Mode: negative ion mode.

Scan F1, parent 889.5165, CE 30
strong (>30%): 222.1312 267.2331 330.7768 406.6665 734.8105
No annotation. Eluted at 1236 s.

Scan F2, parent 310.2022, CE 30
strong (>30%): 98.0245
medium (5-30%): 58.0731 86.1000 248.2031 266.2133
The ion is C17H28NO4-. Estimated probability 0.95. Eluted at 1237 s.
Peak formulas, by exact mass: 98.0245 C4H4NO2-; 266.2133 C16H28NO2-

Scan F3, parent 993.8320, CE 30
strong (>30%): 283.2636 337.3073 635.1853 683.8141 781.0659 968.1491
Unknown. Eluted at 1275 s.

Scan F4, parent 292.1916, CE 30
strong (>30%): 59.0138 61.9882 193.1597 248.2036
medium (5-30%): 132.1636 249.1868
The ion is C17H26NO3-. Another ion of the same compound would help confirm this. Estimated probability 0.90. Eluted at 1345 s.
Peak formulas, by exact mass: 59.0138 C2H3O2-; 193.1597 C13H21O-; 249.1868 C16H25O2-

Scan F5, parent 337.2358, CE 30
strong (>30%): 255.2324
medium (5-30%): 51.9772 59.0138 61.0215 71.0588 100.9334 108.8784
The ion is C18H34NaO4-. Another ion of the same compound would help confirm this. Estimated probability 0.90. Eluted at 1357 s.
Peak formulas, by exact mass: 59.0138 C2H3O2-; 255.2324 C16H31O2-

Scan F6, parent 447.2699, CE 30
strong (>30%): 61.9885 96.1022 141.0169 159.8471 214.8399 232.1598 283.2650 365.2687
No annotation. Eluted at 1384 s.

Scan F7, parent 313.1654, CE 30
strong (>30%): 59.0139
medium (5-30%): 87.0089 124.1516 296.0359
The ion is C16H25O6-. Estimated probability 0.91. Eluted at 1605 s.
Peak formulas, by exact mass: 59.0139 C2H3O2-; 87.0089 C3H3O3-

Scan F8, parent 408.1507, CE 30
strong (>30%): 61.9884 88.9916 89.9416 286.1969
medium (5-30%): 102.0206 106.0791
No annotation. Eluted at 1664 s.

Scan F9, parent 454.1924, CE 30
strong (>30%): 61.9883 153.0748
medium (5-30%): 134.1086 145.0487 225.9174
No confident match or formula. Eluted at 1697 s.

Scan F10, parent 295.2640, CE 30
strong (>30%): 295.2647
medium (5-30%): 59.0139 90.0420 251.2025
The ion is C19H35O2-. Estimated probability 0.93. Eluted at 1719 s.
Peak formulas, by exact mass: 59.0139 C2H3O2-; 251.2025 C16H27O2-; 295.2647 C19H35O2- (precursor)

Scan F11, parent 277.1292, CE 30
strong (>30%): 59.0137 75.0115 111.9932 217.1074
The ion is C12H21O7-. Estimated probability 0.92. Eluted at 1755 s.
Peak formulas, by exact mass: 59.0137 C2H3O2-; 217.1074 C10H17O5-

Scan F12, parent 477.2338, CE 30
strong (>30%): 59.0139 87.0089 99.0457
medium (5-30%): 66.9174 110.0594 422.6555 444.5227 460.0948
The ion is C22H37O11-. Another ion of the same compound would help confirm this. Estimated probability 0.92. Eluted at 1783 s.
Peak formulas, by exact mass: 59.0139 C2H3O2-; 87.0089 C3H3O3-; 99.0457 C5H7O2-

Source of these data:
Acquired on: Thermo Orbitrap ID-X Tribrid
Study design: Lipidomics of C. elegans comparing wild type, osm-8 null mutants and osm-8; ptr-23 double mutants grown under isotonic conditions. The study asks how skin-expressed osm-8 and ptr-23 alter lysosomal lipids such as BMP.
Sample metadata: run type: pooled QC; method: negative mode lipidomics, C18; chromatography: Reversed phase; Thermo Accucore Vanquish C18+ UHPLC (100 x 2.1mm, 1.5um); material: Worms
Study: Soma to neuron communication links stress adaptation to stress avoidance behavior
